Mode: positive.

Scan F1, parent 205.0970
strong (>30%): 146.0599 [C9H8NO+ loss of C2H5NO] 188.0704 [C11H10NO2+ loss of NH3]
medium (5-30%): 118.0648 [C8H8N+ loss of C3H5NO2] 144.0802 [C10H10N+ loss of CH3NO2] 159.0918 [C10H11N2+ loss of CH2O2] 189.0729 205.0966 [C11H13N2O2+ precursor]
weak (<5%): 132.0803 [C9H10N+ loss of C2H3NO2] 143.0719
Result: [M+H]+, C11H12N2O2, NC(Cc1c[nH]c2ccccc12)C(=O)O, Tryptophan [level 2] Alternative with the same formula: O=C(O)CNCc1c[nH]c2ccccc12. (Indoles and derivatives). RT 2.3 min.

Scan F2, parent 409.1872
strong (>30%): 188.0701 [C11H10NO2+] 205.0973 [C11H13N2O2+]
medium (5-30%): 118.0633 144.0796 [C10H10N+] 146.0611 159.0902 189.0763 206.0995
weak (<5%): 203.0812 [C11H11N2O2+]
Result: Ion formula C22H25N4O4+; adduct and structure open. Likely class: Indoles and derivatives. RT 2.3 min.

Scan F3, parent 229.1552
strong (>30%): 116.0703 [C5H10NO2+] 229.1552 [C11H21N2O3+ precursor]
medium (5-30%): 86.0970 [C5H12N+] 118.0749 211.1059
weak (<5%): 146.9614 153.0718 186.9626 191.0558 207.0690
Result: Ion C11H21N2O3+, likely [M+H]+ of C11H20N2O3; structure open. Likely class: Carboxylic acids and derivatives. RT 2.4 min.
Chance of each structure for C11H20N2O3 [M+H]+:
  H-Ile-Pro-OH, CCC(C)C(N)C(=O)N1CCCC1C(=O)O 0.14
  Leucylproline, CC(C)CC(N)C(=O)N1CCCC1C(=O)O 0.04
  not listed 0.82

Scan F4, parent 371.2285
strong (>30%): 89.0592 [C4H9O2+] 133.0857 [C6H13O3+] 177.1121 [C8H17O4+] 371.2281 [C16H35O9+ precursor]
medium (5-30%): 134.0889 221.1384 [C10H21O5+] 265.1645 [C12H25O6+] 283.1749 [C12H27O7+ loss of C4H8O2] 327.2014 [C14H31O8+ loss of C2H4O]
weak (<5%): 178.1154
Result: Ion formula C16H35O9+; adduct and structure open. Likely class: Organooxygen compounds. RT 2.7 min.

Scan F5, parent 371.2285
strong (>30%): 89.0592 [C4H9O2+] 133.0857 [C6H13O3+] 177.1121 [C8H17O4+] 371.2280 [C16H35O9+ precursor]
medium (5-30%): 134.0891 221.1383 [C10H21O5+] 283.1750 [C12H27O7+ loss of C4H8O2] 327.2013 [C14H31O8+ loss of C2H4O]
weak (<5%): 90.0626 178.1151 265.1646 [C12H25O6+]
Result: Ion formula C16H35O9+; adduct and structure open. Likely class: Organooxygen compounds. RT 2.7 min.

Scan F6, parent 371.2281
strong (>30%): 89.0592 [C4H9O2+] 133.0857 [C6H13O3+] 177.1119 [C8H17O4+] 371.2280 [C16H35O9+ precursor]
medium (5-30%): 221.1383 [C10H21O5+] 283.1749 [C12H27O7+ loss of C4H8O2] 327.2015 [C14H31O8+ loss of C2H4O]
weak (<5%): 134.0891 178.1150 265.1645 [C12H25O6+]
Result: Ion formula C16H35O9+; adduct and structure open. Likely class: Organooxygen compounds. RT 2.8 min.

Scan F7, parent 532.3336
strong (>30%): 101.0590 [C5H9O2+] 515.3065 [C23H47O12+ loss of NH3] 532.3339 [C23H50NO12+ precursor]
medium (5-30%): 89.0587 [C4H9O2+] 102.0619 133.0854 [C6H13O3+] 177.1100 221.1398 233.1378 [C11H21O5+] 516.3078
weak (<5%): 421.1656 517.3102
Result: Ion C23H50NO12+, likely [M+NH4]+ of C23H46O12; structure open. RT 3.6 min.
Chance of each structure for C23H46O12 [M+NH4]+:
  OCCOCCOCCOCCOCCOCCOCCOCCOCCOCCOCC1CO1 0.16
  CCC(=O)OCCOCCOCCOCCOCCOCCOCCOCCOCCOCCO (in silico) 0.12
  CCOC(=O)CCOCCOCCOCCOCCOCCOCCOCCOCCOCCO 0.05
  not listed 0.67

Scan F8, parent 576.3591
strong (>30%): 101.0595 [C5H9O2+] 576.3591 [C25H54NO13+ precursor]
medium (5-30%): 89.0591 [C4H9O2+] 133.0844 177.1127 [C8H17O4+] 556.2976 559.3297 [C25H51O13+ loss of NH3] 560.3361
weak (<5%): 102.0607 221.1398 233.1393 465.1932 510.2906 [C23H44NO11+ loss of C2H10O2] 539.2831
Result: Ion C25H54NO13+, likely [M+NH4]+ of C25H50O13; structure open. RT 3.6 min.
Chance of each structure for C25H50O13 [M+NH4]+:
  CCC(=O)OCCOCCOCCOCCOCCOCCOCCOCCOCCOCCOCCO (in silico) 0.15
  CCOC(=O)CCOCCOCCOCCOCCOCCOCCOCCOCCOCCOCCO 0.08
  not listed 0.77

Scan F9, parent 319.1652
strong (>30%): 148.0754 [C9H10NO+] 166.0860 [C9H12NO2+] 194.0805 [C10H12NO3+] 301.1561 319.1641 [C17H23N2O4+ precursor]
medium (5-30%): 124.0750 [C7H10NO+] 132.0812 [C9H10N+] 133.0845 134.0609 149.0770 167.0893 176.0698 [C10H10NO2+] 177.0759 195.0834 273.1628 291.1710 [C16H23N2O3+ loss of CO]
weak (<5%): 89.0582 302.1556
Result: Ion C17H23N2O4+, likely [M+H]+ of C17H22N2O4; structure open. RT 3.6 min.

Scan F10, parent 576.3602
strong (>30%): 101.0590 [C5H9O2+] 559.3336 [C25H51O13+ loss of NH3] 576.3605 [C25H54NO13+ precursor]
medium (5-30%): 87.0420 89.0587 [C4H9O2+] 102.0632 133.0858 [C6H13O3+] 170.1210 177.1122 [C8H17O4+] 178.1243 216.1268 265.1628 [C12H25O6+] 309.1931 353.2131 465.1986 496.1860 557.2868 560.3452 573.3540
weak (<5%): 103.0383 [C4H7O3+] 145.0866 166.0557 171.1143 216.0627 223.0878 304.1772 309.2878 379.2155 406.2175 452.1608 473.1091 512.2682 549.2200 549.5158 556.2944 568.8540
Result: Ion formula C25H54NO13+; adduct and structure open. RT 3.7 min.

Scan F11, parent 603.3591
strong (>30%): 101.0595 [C5H9O2+]
medium (5-30%): 87.0424 89.0580 102.0594 133.0845 170.1145 177.1123 [C8H17O4+] 233.1338 586.3447 601.2576 603.3589 [C27H55O14+ precursor]
weak (<5%): 221.1343 383.2201 600.2814
Result: Ion formula C27H55O14+; adduct and structure open. RT 3.7 min.
Chance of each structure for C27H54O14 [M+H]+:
  CCOC(=O)CCOCCOCCOCCOCCOCCOCCOCCOCCOCCOCCOCCO 0.14
  OCCOCCOCCOCCOCCOCCOCCOCCOCCOCCOCCOCCOCC1CO1 0.03
  not listed 0.83

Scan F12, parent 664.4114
strong (>30%): 101.0602 [C5H9O2+] 647.3853 [C29H59O15+ loss of NH3] 664.4144 [C29H62NO15+ precursor]
medium (5-30%): 89.0574 133.0844 177.1109 [C8H17O4+] 188.9182 219.0439 409.2456 540.2115 553.2393 662.2548
weak (<5%): 90.0636 110.0543 117.0924 120.0889 157.0833 166.0880 175.0974 189.1131 208.1026 221.1446 272.1494 [C13H22NO5+] 285.1635 [C22H21+] 301.1528 335.1901 353.1843 354.1211 365.2126 536.2260 595.3246 613.3477 657.8591 661.3259 662.3237 662.3918
Result: Ion formula C29H62NO15+; adduct and structure open. RT 3.8 min.
Chance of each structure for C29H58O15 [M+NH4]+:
  CCOC(=O)CCOCCOCCOCCOCCOCCOCCOCCOCCOCCOCCOCCOCCO 0.14
  OCCOCCOCCOCCOCCOCCOCCOCCOCCOCCOCCOCCOCCOCC1CO1 0.07
  not listed 0.79

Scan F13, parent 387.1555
strong (>30%): 251.0820 [C15H11N2O2+] 345.1074 [C17H17N2O6+ loss of C3H6] 387.1546 [C20H23N2O6+ precursor]
medium (5-30%): 101.0596 [C5H9O2+] 199.1231 [C13H15N2+] 223.0848 [C14H11N2O+] 225.1036 243.1135 [C14H15N2O2+] 287.1047 301.1216 327.0979 [C17H15N2O5+ loss of C3H8O] 346.1093
weak (<5%): 89.0574 167.0856 [C13H11+] 182.0939 200.1303 241.0955 [C14H13N2O2+] 244.1159 269.0916 [C15H13N2O3+] 288.1071
Result: Ion C20H23N2O6+, likely [M+H]+ of C20H22N2O6; structure open. Likely class: Benzene and substituted derivatives. RT 3.9 min.

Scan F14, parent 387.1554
strong (>30%): 345.1075 [C17H17N2O6+ loss of C3H6] 387.1558 [C20H23N2O6+ precursor]
medium (5-30%): 199.1230 [C13H15N2+] 225.1003 [C14H13N2O+] 243.1127 [C14H15N2O2+] 251.0806 [C15H11N2O2+] 269.0905 [C15H13N2O3+] 287.1023 [C15H15N2O4+] 327.1021 346.1112 371.2277
weak (<5%): 133.0875 180.0807 [C13H10N+] 182.0998 195.0930 223.0858 [C14H11N2O+] 226.0864 [C14H12NO2+] 226.1033 252.0858 288.1042 301.1203 347.1175
Result: Ion C20H23N2O6+, likely [M+H]+ of C20H22N2O6; structure open. Likely class: Benzene and substituted derivatives. RT 3.9 min.

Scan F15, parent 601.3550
strong (>30%): 485.3751 [C27H53N2O3S+] 503.3853 [C30H51N2O4+ loss of H2O4S] 504.3887
medium (5-30%): 89.0587 129.1028 [C6H13N2O+] 133.0843 339.2734 486.2957 486.3854 505.3878 598.3044
weak (<5%): 130.0843 144.0850 166.0933 187.0814 243.1539 308.9024 320.1892 [C15H30NO4S+] 327.1931 415.2333 446.4785 486.3483 503.2111 521.3820 522.4057 587.0186 598.2302 599.2807
Result: Ion C30H53N2O8S+, likely [M+H]+ of C30H52N2O8S; structure open. Likely class: Steroids and steroid derivatives. RT 4.1 min.

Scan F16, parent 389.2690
strong (>30%): 353.2481 [C24H33O2+ loss of 2 H2O] 371.2591 [C24H35O3+ loss of H2O] 389.2692 [C24H37O4+ precursor]
medium (5-30%): 183.1198 195.1157 [C15H15+] 197.1309 [C15H17+] 225.1653 243.1370 [C16H19O2+] 245.1536 [C16H21O2+] 271.1708 325.2504 [C23H33O+ loss of CH2O2 + H2O] 335.2373 [C24H31O+ loss of 3 H2O] 336.2411 354.2471 372.2628
weak (<5%): 173.1315 [C13H17+] 175.1100 185.1282 227.1733 261.1602 297.1856 307.2358 317.2260 [C24H29+ loss of H8O4]
Result: Ion formula C24H37O4+; adduct and structure open. Likely class: Steroids and steroid derivatives. RT 4.5 min.

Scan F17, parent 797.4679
strong (>30%): 141.0171 [C6H5O4+] 203.1809 423.3600 [C30H47O+] 424.3638 441.3698 [C30H49O2+] 797.4677 [C42H69O14+ precursor]
medium (5-30%): 149.1326 [C11H17+] 161.1305 163.0617 175.1475 [C13H19+] 177.0401 177.1629 [C13H21+] 189.1648 201.1587 204.1837 205.1578 [C14H21O+] 207.1771 215.1777 [C16H23+] 217.2036 219.1705 221.1911 222.1850 227.1809 228.1866 229.1901 247.2045 [C17H27O+] 269.2257 [C20H29+] 321.0750 [C19H13O5+] 405.3519 [C30H45+] 406.3484 442.3777 [C30H50O2+•] 599.3896 [C36H55O7+] 600.4078 601.4086 [C36H57O7+] 635.4106 [C36H59O9+] 636.4179
Result: Ion formula C42H69O14+; adduct and structure open. RT 5.0 min.

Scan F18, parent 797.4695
strong (>30%): 141.0168 [C6H5O4+] 423.3630 [C30H47O+] 441.3736 [C30H49O2+] 797.4684 [C42H69O14+ precursor]
medium (5-30%): 121.1028 127.0393 [C6H7O3+] 133.1014 [C10H13+] 145.0493 [C6H9O4+] 159.0295 163.0603 [C6H11O5+] 163.1436 175.1517 177.0402 177.1625 [C13H21+] 189.1621 [C14H21+] 191.1793 [C14H23+] 201.1612 203.1752 207.1726 [C14H23O+] 217.1544 217.2012 219.1732 [C15H23O+] 220.1720 221.1892 [C15H25O+] 233.1816 257.2347 405.3482 [C30H45+] 424.3669 425.3642 442.3765 443.3699 [C26H51O5+] 599.3825 600.4022 617.4070 [C29H61O13+] 618.4018 635.4141 [C36H59O9+]
Result: Ion formula C42H69O14+; adduct and structure open. RT 5.0 min.
Chance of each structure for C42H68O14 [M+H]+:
  Soyasaponin III, CC1(C)CC(O)C2(C)CCC3(C)C(=CCC4C5(C)CCC(OC6OC(C(=O)O)C(O)C(O)C6OC6OC(CO)C(O)C(O)C6O)C(C)(CO)C5CCC43C)C2C1 0.14
  CC1(C)CCC2(CO)C(O)CC3(C)C(=CCC4C5(C)CCC(OC6OC(C(=O)O)C(O)C(OC7OC(CO)C(O)C(O)C7O)C6O)C(C)(C)C5CCC43C)C2C1 0.05
  not listed 0.81

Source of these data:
Sample origin: Homo sapiens
Instrument: maXis impact HD
Study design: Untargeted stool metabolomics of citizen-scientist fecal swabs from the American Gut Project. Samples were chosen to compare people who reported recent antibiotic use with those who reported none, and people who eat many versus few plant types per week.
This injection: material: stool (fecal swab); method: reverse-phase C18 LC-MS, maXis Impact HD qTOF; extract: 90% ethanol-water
Title: American Gut Phase 1 - Metabolomics
